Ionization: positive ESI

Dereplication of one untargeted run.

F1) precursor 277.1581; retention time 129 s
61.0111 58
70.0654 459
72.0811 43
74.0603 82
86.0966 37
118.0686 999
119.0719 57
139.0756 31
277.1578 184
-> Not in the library, but it fragments like Met-Leu (CSCCC(N)C(=O)NC(CC(C)C)C(=O)O) offset by +14.0157 = +CH2. (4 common, 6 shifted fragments) That gives C12H24N2O3S ([M+H]+). Probably one more CH2 (methylated form or homolog); the site is not known. Treat the relationship as a lead only.
Peaks:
  277.1578 = C12H25N2O3S+ precursor
  118.0686 = C5H12NS+
  86.0966 = C5H12N+
  74.0603 = C3H8NO+
  70.0654 = C4H8N+
  61.0111 = C2H5S+

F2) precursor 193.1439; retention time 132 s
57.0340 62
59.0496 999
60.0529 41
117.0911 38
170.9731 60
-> Ion C9H21O4+, likely [M+H]+ of C9H20O4; structure open.
Possible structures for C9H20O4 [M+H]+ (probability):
  0.34 2-[2-(2-hydroxypropoxy)propoxy]propan-1-ol, CC(O)COC(C)COC(C)CO
  0.28 3-[3-(3-hydroxypropoxy)propoxy]propan-1-ol, OCCCOCCCOCCCO
  0.05 1-[2-(2-hydroxypropoxy)propoxy]propan-2-ol, CC(O)COCC(C)OCC(C)O
  0.33 something else
Peaks:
  59.0496 = C3H7O+
  57.0340 = C3H5O+

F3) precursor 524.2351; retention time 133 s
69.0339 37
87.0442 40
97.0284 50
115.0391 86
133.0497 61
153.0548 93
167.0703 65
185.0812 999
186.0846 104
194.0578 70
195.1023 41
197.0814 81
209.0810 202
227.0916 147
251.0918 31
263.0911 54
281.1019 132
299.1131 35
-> Ion C22H38NO13+, likely [M+NH4]+ of C22H34O13; structure open.
Peaks:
  281.1019 = C14H17O6+
  263.0911 = C14H15O5+
  227.0916 = C11H15O5+
  209.0810 = C11H13O4+
  197.0814 = C10H13O4+
  195.1023 = C11H15O3+
  185.0812 = C9H13O4+
  167.0703 = C9H11O3+
  153.0548 = C8H9O3+
  133.0497 = C5H9O4+
  115.0391 = C5H7O3+
  97.0284 = C5H5O2+

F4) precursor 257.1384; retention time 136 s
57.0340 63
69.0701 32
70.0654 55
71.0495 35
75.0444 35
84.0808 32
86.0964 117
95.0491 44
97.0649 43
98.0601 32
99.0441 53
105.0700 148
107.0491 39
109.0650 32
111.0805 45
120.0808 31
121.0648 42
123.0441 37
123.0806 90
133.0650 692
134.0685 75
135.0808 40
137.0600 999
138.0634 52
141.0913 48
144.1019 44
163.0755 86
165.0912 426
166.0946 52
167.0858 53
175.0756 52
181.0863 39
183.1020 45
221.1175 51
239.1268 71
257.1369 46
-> The ion is best explained as C13H21O5+.
Peaks:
  257.1369 = C13H21O5+ precursor
  221.1175 = C13H17O3+ (2 H2O lost)
  183.1020 = C10H15O3+ (C3H6O2 lost)
  175.0756 = C11H11O2+ (C2H10O3 lost)
  167.0858 = C13H11+ (H10O5 lost)
  165.0912 = C10H13O2+ (C3H8O3 lost)
  163.0755 = C10H11O2+ (C3H10O3 lost)
  141.0913 = C8H13O2+
  137.0600 = C8H9O2+
  135.0808 = C9H11O+
  133.0650 = C9H9O+
  123.0806 = C8H11O+
  121.0648 = C8H9O+
  111.0805 = C7H11O+
  105.0700 = C8H9+
  99.0441 = C5H7O2+
  97.0649 = C6H9O+
  95.0491 = C6H7O+
  57.0340 = C3H5O+

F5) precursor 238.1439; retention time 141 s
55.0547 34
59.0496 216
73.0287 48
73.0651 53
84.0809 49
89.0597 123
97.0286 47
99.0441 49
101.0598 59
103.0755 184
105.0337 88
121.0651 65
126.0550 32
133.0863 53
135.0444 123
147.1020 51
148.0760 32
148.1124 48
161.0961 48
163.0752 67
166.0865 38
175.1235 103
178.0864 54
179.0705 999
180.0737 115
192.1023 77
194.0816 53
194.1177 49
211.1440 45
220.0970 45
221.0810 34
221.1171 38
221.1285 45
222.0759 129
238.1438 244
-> Ion formula C13H20NO3+; adduct and structure open.
Peaks:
  238.1438 = C13H20NO3+ precursor
  194.1177 = C11H16NO2+ (C2H4O lost)
  194.0816 = C10H12NO3+ (C3H8 lost)
  192.1023 = C11H14NO2+ (C2H6O lost)
  179.0705 = C10H11O3+ (C3H9N lost)
  178.0864 = C10H12NO2+ (C3H8O lost)
  163.0752 = C10H11O2+ (C3H9NO lost)
  161.0961 = C11H13O+ (C2H7NO2 lost)
  147.1020 = C7H15O3+ (C6H5N lost)
  135.0444 = C8H7O2+
  121.0651 = C8H9O+
  105.0337 = C7H5O+
  103.0755 = C5H11O2+
  101.0598 = C5H9O2+
  99.0441 = C5H7O2+
  97.0286 = C5H5O2+
  73.0651 = C4H9O+
  73.0287 = C3H5O2+
  59.0496 = C3H7O+

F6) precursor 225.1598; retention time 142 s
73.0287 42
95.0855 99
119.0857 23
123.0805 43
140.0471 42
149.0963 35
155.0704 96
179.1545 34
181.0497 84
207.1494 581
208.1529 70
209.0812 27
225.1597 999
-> Ion C12H21N2O2+, likely [M+H]+ of C12H20N2O2; structure open.
Peaks:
  225.1597 = C12H21N2O2+ precursor
  207.1494 = C12H19N2O+ (H2O lost)
  179.1545 = C11H19N2+ (CH2O2 lost)
  149.0963 = C10H13O+ (C2H8N2O lost)
  123.0805 = C8H11O+
  95.0855 = C7H11+
  73.0287 = C3H5O2+

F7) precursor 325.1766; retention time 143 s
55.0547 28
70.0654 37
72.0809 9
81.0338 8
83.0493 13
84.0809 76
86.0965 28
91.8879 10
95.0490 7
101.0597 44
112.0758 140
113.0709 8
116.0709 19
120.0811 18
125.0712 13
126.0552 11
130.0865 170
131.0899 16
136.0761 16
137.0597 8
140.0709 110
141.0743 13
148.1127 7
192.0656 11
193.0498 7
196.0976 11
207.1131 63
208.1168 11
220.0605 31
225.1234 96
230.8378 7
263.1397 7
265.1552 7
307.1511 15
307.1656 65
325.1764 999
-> Ion formula C16H25N2O5+; adduct and structure open.
Peaks:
  325.1764 = C16H25N2O5+ precursor
  307.1656 = C16H23N2O4+ (H2O lost)
  265.1552 = C14H21N2O3+ (C2H4O2 lost)
  263.1397 = C14H19N2O3+ (C2H6O2 lost)
  225.1234 = C11H17N2O3+
  207.1131 = C11H15N2O2+
  196.0976 = C10H14NO3+
  193.0498 = C10H9O4+
  192.0656 = C10H10NO3+
  148.1127 = C10H14N+
  140.0709 = C7H10NO2+
  137.0597 = C8H9O2+
  136.0761 = C8H10NO+
  130.0865 = C6H12NO2+
  126.0552 = C6H8NO2+
  125.0712 = C6H9N2O+
  120.0811 = C8H10N+
  116.0709 = C5H10NO2+
  113.0709 = C5H9N2O+
  112.0758 = C6H10NO+
  101.0597 = C5H9O2+
  95.0490 = C6H7O+
  86.0965 = C5H12N+
  84.0809 = C5H10N+
  83.0493 = C5H7O+
  81.0338 = C5H5O+
  72.0809 = C4H10N+
  70.0654 = C4H8N+
  55.0547 = C4H7+

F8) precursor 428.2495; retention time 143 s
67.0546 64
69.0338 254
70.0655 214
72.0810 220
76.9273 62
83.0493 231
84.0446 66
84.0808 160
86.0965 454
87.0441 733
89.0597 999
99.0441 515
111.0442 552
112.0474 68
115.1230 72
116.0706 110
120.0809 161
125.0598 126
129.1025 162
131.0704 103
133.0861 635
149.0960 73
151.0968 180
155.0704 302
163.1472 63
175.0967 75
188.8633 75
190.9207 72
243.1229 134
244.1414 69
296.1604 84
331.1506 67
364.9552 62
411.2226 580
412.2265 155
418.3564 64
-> Ion formula C18H38NO10+; adduct and structure open.
Peaks:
  411.2226 = C18H35O10+ (NH3 lost)
  175.0967 = C8H15O4+
  155.0704 = C8H11O3+
  151.0968 = C6H15O4+
  149.0960 = C10H13O+
  133.0861 = C6H13O3+
  131.0704 = C6H11O3+
  125.0598 = C7H9O2+
  111.0442 = C6H7O2+
  99.0441 = C5H7O2+
  89.0597 = C4H9O2+
  87.0441 = C4H7O2+
  83.0493 = C5H7O+
  69.0338 = C4H5O+
  67.0546 = C5H7+

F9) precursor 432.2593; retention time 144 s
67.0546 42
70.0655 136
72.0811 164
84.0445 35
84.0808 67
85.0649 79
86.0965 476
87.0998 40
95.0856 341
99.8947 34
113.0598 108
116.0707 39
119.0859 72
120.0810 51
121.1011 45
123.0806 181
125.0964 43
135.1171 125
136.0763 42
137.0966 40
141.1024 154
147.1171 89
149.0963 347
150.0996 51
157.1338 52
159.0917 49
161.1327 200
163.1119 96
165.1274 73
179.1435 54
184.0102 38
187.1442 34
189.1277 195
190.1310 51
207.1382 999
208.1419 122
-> Ion formula C21H38NO8+; adduct and structure open.
Peaks:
  207.1382 = C13H19O2+
  189.1277 = C13H17O+
  179.1435 = C12H19O+
  165.1274 = C11H17O+
  163.1119 = C11H15O+
  161.1327 = C12H17+
  149.0963 = C10H13O+
  147.1171 = C11H15+
  137.0966 = C9H13O+
  135.1171 = C10H15+
  125.0964 = C8H13O+
  123.0806 = C8H11O+
  121.1011 = C9H13+
  119.0859 = C9H11+
  113.0598 = C6H9O2+
  95.0856 = C7H11+
  85.0649 = C5H9O+
  67.0546 = C5H7+

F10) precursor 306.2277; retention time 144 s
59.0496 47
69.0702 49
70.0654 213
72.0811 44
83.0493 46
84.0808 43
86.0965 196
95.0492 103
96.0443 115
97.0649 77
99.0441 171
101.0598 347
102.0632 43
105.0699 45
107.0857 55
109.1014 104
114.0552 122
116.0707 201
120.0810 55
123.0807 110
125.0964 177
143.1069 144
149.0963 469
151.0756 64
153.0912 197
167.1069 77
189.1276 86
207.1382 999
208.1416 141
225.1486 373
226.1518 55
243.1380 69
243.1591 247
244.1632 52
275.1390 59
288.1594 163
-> Ion formula C15H32NO5+; adduct and structure open.
Peaks:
  243.1591 = C13H23O4+ (C2H9NO lost)
  225.1486 = C13H21O3+ (C2H11NO2 lost)
  207.1382 = C13H19O2+ (C2H13NO3 lost)
  189.1276 = C13H17O+
  167.1069 = C10H15O2+
  153.0912 = C9H13O2+
  151.0756 = C9H11O2+
  149.0963 = C10H13O+
  143.1069 = C8H15O2+
  125.0964 = C8H13O+
  123.0807 = C8H11O+
  109.1014 = C8H13+
  107.0857 = C8H11+
  105.0699 = C8H9+
  101.0598 = C5H9O2+
  99.0441 = C5H7O2+
  97.0649 = C6H9O+
  95.0492 = C6H7O+
  83.0493 = C5H7O+
  69.0702 = C5H9+
  59.0496 = C3H7O+

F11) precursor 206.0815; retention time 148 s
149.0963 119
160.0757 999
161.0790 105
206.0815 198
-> Ion C11H12NO3+, likely [M+H]+ of C11H11NO3; structure open.
Possible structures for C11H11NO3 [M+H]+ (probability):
  0.38 5-methoxy-3-indoleacetic acid, COc1ccc2[nH]cc(CC(=O)O)c2c1
  0.62 something else
Peaks:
  206.0815 = C11H12NO3+ precursor
  160.0757 = C10H10NO+ (CH2O2 lost)

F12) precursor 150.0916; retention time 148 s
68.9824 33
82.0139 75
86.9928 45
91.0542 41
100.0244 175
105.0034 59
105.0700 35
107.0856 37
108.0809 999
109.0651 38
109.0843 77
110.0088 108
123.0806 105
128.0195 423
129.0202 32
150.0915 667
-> Ion C9H12NO+, likely [M+H]+ of C9H11NO; structure open.
Possible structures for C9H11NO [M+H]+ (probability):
  0.09 4`-Methylacetanilide, CC(=O)Nc1ccc(C)cc1
  0.03 2`-Methylacetanilide, CC(=O)Nc1ccccc1C
  0.88 something else
Peaks:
  150.0915 = C9H12NO+ precursor
  123.0806 = C8H11O+ (HCN lost)
  108.0809 = C7H10N+ (C2H2O lost)
  91.0542 = C7H7+ (C2H5NO lost)

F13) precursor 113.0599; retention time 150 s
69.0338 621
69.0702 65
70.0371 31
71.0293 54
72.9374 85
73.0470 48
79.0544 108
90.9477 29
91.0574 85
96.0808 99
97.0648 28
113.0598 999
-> Ion formula C6H9O2+; adduct and structure open.
Possible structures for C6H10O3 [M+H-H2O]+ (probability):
  0.41 (Hydroxyethyl)methacrylate, C=C(C)C(=O)OCCO
  0.59 something else
Peaks:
  113.0598 = C6H9O2+ precursor
  69.0702 = C5H9+ (CO2 lost)
  69.0338 = C4H5O+ (C2H4O lost)

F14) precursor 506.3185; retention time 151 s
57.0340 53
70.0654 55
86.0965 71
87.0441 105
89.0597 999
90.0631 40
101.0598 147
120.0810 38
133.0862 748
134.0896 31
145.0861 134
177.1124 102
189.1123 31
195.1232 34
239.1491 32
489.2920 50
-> Ion formula C21H48NO12+; adduct and structure open.
Peaks:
  489.2920 = C21H45O12+ (NH3 lost)
  177.1124 = C8H17O4+
  145.0861 = C7H13O3+
  133.0862 = C6H13O3+
  101.0598 = C5H9O2+
  89.0597 = C4H9O2+
  87.0441 = C4H7O2+
  57.0340 = C3H5O+

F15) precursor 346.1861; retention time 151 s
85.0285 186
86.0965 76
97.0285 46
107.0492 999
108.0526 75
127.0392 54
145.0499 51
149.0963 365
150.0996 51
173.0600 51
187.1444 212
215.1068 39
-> Ion formula C16H28NO7+; adduct and structure open.
Peaks:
  173.0600 = C11H9O2+
  149.0963 = C10H13O+
  145.0499 = C6H9O4+
  127.0392 = C6H7O3+
  107.0492 = C7H7O+
  97.0285 = C5H5O2+
  85.0285 = C4H5O2+

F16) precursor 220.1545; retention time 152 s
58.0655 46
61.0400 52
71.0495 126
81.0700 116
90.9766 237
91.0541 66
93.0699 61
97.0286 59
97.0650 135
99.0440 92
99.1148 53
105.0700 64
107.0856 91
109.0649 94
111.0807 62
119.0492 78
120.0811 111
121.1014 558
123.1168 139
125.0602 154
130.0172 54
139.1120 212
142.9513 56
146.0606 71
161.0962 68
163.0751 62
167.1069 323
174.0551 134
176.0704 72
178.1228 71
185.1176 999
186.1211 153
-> Ion C10H22NO4+, likely [M+NH4]+ of C10H18O4; structure open.
Peaks:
  185.1176 = C10H17O3+ (H2O + NH3 lost)
  167.1069 = C10H15O2+ (2 H2O + NH3 lost)
  139.1120 = C9H15O+ (CH7NO3 lost)
  125.0602 = C7H9O2+ (C3H13NO2 lost)
  123.1168 = C9H15+ (CH7NO4 lost)
  121.1014 = C9H13+ (CH9NO4 lost)
  119.0492 = C8H7O+
  111.0807 = C7H11O+
  109.0649 = C7H9O+
  107.0856 = C8H11+
  105.0700 = C8H9+
  99.0440 = C5H7O2+
  97.0650 = C6H9O+
  97.0286 = C5H5O2+
  93.0699 = C7H9+
  91.0541 = C7H7+
  81.0700 = C6H9+
  71.0495 = C4H7O+

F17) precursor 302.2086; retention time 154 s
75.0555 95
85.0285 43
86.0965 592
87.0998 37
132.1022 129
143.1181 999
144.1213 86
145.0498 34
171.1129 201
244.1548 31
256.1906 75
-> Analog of ValylIsoleucine (CCC(C)C(NC(=O)C(N)C(C)C)C(=O)O); mass difference +71.0371, +C3H5NO. 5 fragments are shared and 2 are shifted. That gives C14H27N3O4 ([M+H]+). The formula is firmer than the structure.
Peaks:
  143.1181 = C7H15N2O+
  132.1022 = C6H14NO2+
  86.0965 = C5H12N+

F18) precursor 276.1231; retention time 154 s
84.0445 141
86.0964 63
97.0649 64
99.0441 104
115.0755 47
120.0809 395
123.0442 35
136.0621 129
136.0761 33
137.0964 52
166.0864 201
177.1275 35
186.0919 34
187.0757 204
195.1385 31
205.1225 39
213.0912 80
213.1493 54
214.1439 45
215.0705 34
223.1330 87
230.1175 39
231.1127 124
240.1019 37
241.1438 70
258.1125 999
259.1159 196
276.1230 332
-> Ion C15H18NO4+, likely [M+H]+ of C15H17NO4; structure open.
Peaks:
  276.1230 = C15H18NO4+ precursor
  258.1125 = C15H16NO3+ (H2O lost)
  213.0912 = C14H13O2+ (CH5NO2 lost)
  187.0757 = C12H11O2+ (C3H7NO2 lost)
  166.0864 = C9H12NO2+
  137.0964 = C9H13O+
  120.0809 = C8H10N+
  115.0755 = C6H11O2+
  99.0441 = C5H7O2+
  97.0649 = C6H9O+
  86.0964 = C5H12N+
  84.0445 = C4H6NO+
